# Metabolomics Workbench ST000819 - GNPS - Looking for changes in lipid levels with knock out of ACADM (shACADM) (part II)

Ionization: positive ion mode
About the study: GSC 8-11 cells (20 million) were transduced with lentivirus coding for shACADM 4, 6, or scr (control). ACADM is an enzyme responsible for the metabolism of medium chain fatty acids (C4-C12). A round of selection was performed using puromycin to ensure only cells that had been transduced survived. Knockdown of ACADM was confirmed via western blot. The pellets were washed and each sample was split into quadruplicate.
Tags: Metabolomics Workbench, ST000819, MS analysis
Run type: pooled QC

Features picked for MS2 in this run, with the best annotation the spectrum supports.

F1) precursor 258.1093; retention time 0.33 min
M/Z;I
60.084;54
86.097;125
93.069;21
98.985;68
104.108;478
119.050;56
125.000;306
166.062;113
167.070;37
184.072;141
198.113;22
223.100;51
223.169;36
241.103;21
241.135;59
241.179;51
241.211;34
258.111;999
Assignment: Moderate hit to Glycero-3-phosphocholine, C[N+](C)(C)CCOP(=O)([O-])OCC(O)CO; C8H20NO6P as [M+H]+. The formula is firmer than the structure.
Peaks: 258.111 = precursor | 184.072 = C5H15NO4P+ loss of C3H6O2 | 166.062 = C5H13NO3P+ loss of C3H8O3 | 125.000 = C2H6O4P+ | 104.108 = C5H14NO+ | 86.097 = C5H12N+

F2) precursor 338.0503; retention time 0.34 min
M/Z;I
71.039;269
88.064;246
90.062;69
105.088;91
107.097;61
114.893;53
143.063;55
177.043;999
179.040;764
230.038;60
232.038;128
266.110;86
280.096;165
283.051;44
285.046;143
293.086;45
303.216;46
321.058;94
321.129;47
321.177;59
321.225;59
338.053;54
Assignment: Not annotated.

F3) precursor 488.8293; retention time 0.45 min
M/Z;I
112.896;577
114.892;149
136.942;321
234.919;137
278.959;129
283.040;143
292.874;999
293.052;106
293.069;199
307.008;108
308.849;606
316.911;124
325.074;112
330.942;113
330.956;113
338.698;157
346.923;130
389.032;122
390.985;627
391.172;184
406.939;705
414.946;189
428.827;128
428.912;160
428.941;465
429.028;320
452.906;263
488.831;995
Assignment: Not annotated.

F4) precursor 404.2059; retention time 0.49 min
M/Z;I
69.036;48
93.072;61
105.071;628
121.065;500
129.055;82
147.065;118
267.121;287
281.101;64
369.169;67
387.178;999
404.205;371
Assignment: Ion C22H30NO6+, likely [M+NH4]+ of C22H26O6; structure open.
Ranked candidates for C22H26O6 [M+NH4]+: Cc1ccc(C2OC3COC(c4ccc(C)cc4)OC3C(C(O)CO)O2)cc1 (0.47) | Cc1cccc(C2OC3COC(c4cccc(C)c4)OC3C(C(O)CO)O2)c1 (0.06) | Cc1ccccc1C1OC2COC(c3ccccc3C)OC2C(C(O)CO)O1 (0.05) | Cc1ccc(C2OCC(C3OC(c4ccc(C)cc4)OC3C(O)CO)O2)cc1 (0.04) | other (0.38)
Peaks: 404.205 = precursor | 387.178 = C22H27O6+ loss of NH3 | 369.169 = C22H25O5+ loss of H2O + NH3 | 281.101 = C14H17O6+ | 267.121 = C14H19O5+ | 147.065 = C6H11O4+ | 129.055 = C6H9O3+ | 121.065 = C8H9O+

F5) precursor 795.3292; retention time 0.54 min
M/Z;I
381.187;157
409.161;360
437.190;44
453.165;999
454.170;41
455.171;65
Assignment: Ion formula C44H52NaO12+; adduct and structure open.
Ranked candidates for C22H26O6 [2M+Na]+: eudesmin, COc1ccc(C2OCC3C(c4ccc(OC)c(OC)c4)OCC23)cc1OC (0.10) | (+)Gomisin-M2, COc1cc2c(c(OC)c1OC)-c1c(cc3c(c1O)OCO3)CC(C)C(C)C2 (0.04) | Schisanhenol B, COc1cc2c(c(O)c1OC)-c1c(cc3c(c1OC)OCO3)CC(C)C(C)C2 (0.03) | other (0.83)
Peaks: 453.165 = C27H26NaO5+

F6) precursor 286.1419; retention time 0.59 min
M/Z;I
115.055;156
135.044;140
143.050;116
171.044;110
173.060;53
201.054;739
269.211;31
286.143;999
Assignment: Neutral formula C17H19NO3 ([M+H]+); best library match Piperine, SMILES O=C(C=CC=Cc1ccc2c(c1)OCO2)N1CCCCC1. Class: Alkaloids and derivatives.
Peaks: 286.143 = precursor | 201.054 = C12H9O3+ (*C(=O)C=CC=Cc1ccc2c(c1)OCO2) | 173.060 = C11H9O2+ (*C=CC=Cc1ccc2c(c1)OCO2) | 171.044 = C11H7O2+ | 143.050 = C10H7O+ | 135.044 = C8H7O2+ | 115.055 = C9H7+

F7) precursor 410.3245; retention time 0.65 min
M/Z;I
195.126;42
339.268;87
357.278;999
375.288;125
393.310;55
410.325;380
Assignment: ChenoDeoxyCholic acid, CC(CCC(=O)O)C1CCC2C3C(O)CC4CC(O)CCC4(C)C3CCC12C or a close isomer (C24H40O4, [M+NH4]+).
Ranked candidates for C24H40O4 [M+NH4]+: Deoxycholic acid, CC(CCC(=O)O)C1CCC2C3CCC4CC(O)CCC4(C)C3CC(O)C12C (0.30) | ChenoDeoxyCholic acid, CC(CCC(=O)O)C1CCC2C3C(O)CC4CC(O)CCC4(C)C3CCC12C (0.11) | Hyodeoxycholic acid, CC(CCC(=O)O)C1CCC2C3CC(O)C4CC(O)CCC4(C)C3CCC12C (0.09) | 11beta,12beta-Dihydroxy-5beta-cholan-24-oic Acid, CC(CCC(=O)O)C1CCC2C3CCC4CCCCC4(C)C3C(O)C(O)C12C (0.05) | CC(CCC(=O)O)C1CCC2C3CCC4CC(O)CCC4(C)C3C(O)CC12C (0.05) | other (0.40)
Peaks: 410.325 = precursor | 375.288 = C24H39O3+ loss of H2O + NH3 | 357.278 = C24H37O2+ loss of 2 H2O + NH3 | 339.268 = C24H35O+ loss of H9NO3

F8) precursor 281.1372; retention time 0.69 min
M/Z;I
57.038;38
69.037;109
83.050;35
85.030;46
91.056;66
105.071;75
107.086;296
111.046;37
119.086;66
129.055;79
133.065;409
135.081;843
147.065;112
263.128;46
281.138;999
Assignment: Ion formula C15H21O5+; adduct and structure open.
Peaks: 281.138 = precursor | 263.128 = C15H19O4+ loss of H2O | 147.065 = C6H11O4+ | 135.081 = C9H11O+ | 133.065 = C9H9O+ | 129.055 = C6H9O3+ | 119.086 = C9H11+ | 107.086 = C8H11+ | 105.071 = C8H9+

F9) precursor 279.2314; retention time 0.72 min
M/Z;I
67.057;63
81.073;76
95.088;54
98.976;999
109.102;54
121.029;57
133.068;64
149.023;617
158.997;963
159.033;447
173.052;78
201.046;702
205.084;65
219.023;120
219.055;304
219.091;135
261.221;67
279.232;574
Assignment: Unknown.

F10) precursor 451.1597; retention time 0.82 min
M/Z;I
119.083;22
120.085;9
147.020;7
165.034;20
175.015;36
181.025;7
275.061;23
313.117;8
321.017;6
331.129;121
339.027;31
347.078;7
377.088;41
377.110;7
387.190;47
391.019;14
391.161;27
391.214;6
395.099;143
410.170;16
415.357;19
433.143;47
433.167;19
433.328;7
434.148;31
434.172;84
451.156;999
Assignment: Not annotated.

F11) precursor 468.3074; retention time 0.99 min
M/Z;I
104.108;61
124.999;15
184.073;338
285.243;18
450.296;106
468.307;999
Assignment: Fragments are those of a lysophosphatidylcholine. Mass fits LPC 14:0, C22H46NO7P, as [M+H]+. The spectrum gives chain length, not branching or attachment site.
Peaks: 468.307 = precursor | 450.296 = C22H45NO6P+ loss of H2O | 285.243 = C17H33O3+ | 184.073 = C5H15NO4P+ | 124.999 = C2H6O4P+ | 104.108 = C5H14NO+

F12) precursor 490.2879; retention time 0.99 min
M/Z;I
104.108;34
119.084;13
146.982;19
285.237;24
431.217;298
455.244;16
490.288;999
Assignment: [M+Na]+ of C22H46NO7P. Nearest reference: LPC 14:0; the fit is partial.
Peaks: 490.288 = precursor | 431.217 = C19H37NaO7P+ loss of C3H9N | 146.982 = C2H5NaO4P+ | 104.108 = C5H14NO+

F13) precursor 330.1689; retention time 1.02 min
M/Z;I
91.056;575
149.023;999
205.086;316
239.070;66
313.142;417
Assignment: Benzyl butyl phthalate, CCCCOC(=O)c1ccccc1C(=O)OCc1ccccc1 or a close isomer (C19H20O4, [M+NH4]+). Class: Benzene and substituted derivatives.
Ranked candidates for C19H20O4 [M+NH4]+: Benzyl butyl phthalate, CCCCOC(=O)c1ccccc1C(=O)OCc1ccccc1 (0.99) | other (0.01)
Peaks: 313.142 = C19H21O4+ loss of NH3 | 205.086 = C12H13O3+ | 149.023 = C8H5O3+

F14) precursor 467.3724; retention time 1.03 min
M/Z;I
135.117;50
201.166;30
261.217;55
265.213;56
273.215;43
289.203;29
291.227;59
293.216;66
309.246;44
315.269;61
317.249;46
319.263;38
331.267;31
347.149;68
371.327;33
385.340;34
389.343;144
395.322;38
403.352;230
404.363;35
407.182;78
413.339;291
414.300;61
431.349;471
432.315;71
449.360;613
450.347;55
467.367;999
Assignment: No confident match or formula.

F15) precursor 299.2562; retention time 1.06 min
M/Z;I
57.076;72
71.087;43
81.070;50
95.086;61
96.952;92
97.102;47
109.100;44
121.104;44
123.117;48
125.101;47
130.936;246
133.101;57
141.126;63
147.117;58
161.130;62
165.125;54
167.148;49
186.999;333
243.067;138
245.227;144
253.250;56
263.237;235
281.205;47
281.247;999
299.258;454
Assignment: Ion C18H35O3+, likely [M+H]+ of C18H34O3; structure open. Class: Fatty Acyls.
Ranked candidates for C18H34O3 [M+H]+: 10-Oxooctadecanoic acid, CCCCCCCCC(=O)CCCCCCCCC(=O)O (0.16) | FA 18:1+1O, CCCCCCCCC1OC1CCCCCCCC(=O)O (0.07) | 9-Oxooctadecanoic acid, CCCCCCCCCC(=O)CCCCCCCC(=O)O (0.04) | 8-oxo-octadecanoic acid, CCCCCCCCCCC(=O)CCCCCCC(=O)O (0.04) | other (0.69)
Peaks: 299.258 = precursor | 281.247 = C18H33O2+ loss of H2O | 263.237 = C18H31O+ loss of 2 H2O | 245.227 = C18H29+ loss of 3 H2O | 147.117 = C11H15+ | 133.101 = C10H13+ | 123.117 = C9H15+ | 109.100 = C8H13+ | 95.086 = C7H11+ | 81.070 = C6H9+

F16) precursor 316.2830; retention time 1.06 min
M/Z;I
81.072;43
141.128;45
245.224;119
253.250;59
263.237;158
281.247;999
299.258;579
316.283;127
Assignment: Ion C18H38NO3+, likely [M+NH4]+ of C18H34O3; structure open. Class: Fatty Acyls.
Ranked candidates for C18H34O3 [M+NH4]+: 10-Oxooctadecanoic acid, CCCCCCCCC(=O)CCCCCCCCC(=O)O (0.19) | FA 18:1+1O, CCCCCCCCC1OC1CCCCCCCC(=O)O (0.13) | 9-Oxooctadecanoic acid, CCCCCCCCCC(=O)CCCCCCCC(=O)O (0.10) | 8-oxo-octadecanoic acid, CCCCCCCCCCC(=O)CCCCCCC(=O)O (0.03) | 12-Oxooctadecanoic acid, CCCCCCC(=O)CCCCCCCCCCC(=O)O (0.03) | other (0.52)
Peaks: 316.283 = precursor | 299.258 = C18H35O3+ loss of NH3 | 281.247 = C18H33O2+ loss of H2O + NH3 | 263.237 = C18H31O+ loss of 2 H2O + NH3 | 141.128 = C9H17O+

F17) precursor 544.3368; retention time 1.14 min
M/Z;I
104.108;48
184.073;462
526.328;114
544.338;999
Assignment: Level 3: LPC 20:4 | C28H50NO7P | [M+H]+.
Peaks: 544.338 = precursor | 526.328 = C28H49NO6P+ loss of H2O | 184.073 = C5H15NO4P+ | 104.108 = C5H14NO+

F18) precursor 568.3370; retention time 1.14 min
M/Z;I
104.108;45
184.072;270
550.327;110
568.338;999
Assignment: Lipid: LPC 22:6 (C30H50NO7P, [M+H]+).
Peaks: 568.338 = precursor | 550.327 = C30H49NO6P+ loss of H2O | 184.072 = C5H15NO4P+

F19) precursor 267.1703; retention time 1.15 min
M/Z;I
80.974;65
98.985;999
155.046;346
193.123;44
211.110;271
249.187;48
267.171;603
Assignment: C12H27O4P, seen as [M+H]+; assigned to Tributyl phosphate, CCCCOP(=O)(OCCCC)OCCCC.
Ranked candidates for C12H27O4P [M+H]+: Tributyl phosphate, CCCCOP(=O)(OCCCC)OCCCC (0.90) | other (0.10)
Peaks: 267.171 = precursor | 211.110 = C8H20O4P+ (*OP(=O)(OCCCC)OCCCC) | 155.046 = C4H12O4P+ | 98.985 = H4O4P+ | 80.974 = H2O3P+

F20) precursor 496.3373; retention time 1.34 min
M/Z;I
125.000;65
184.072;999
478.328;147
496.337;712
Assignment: Ion formula C24H51NO7P+; adduct and structure open. Class: Glycerophospholipids.
Peaks: 496.337 = precursor | 478.328 = C24H49NO6P+ loss of H2O | 184.072 = C5H15NO4P+ | 125.000 = C2H6O4P+
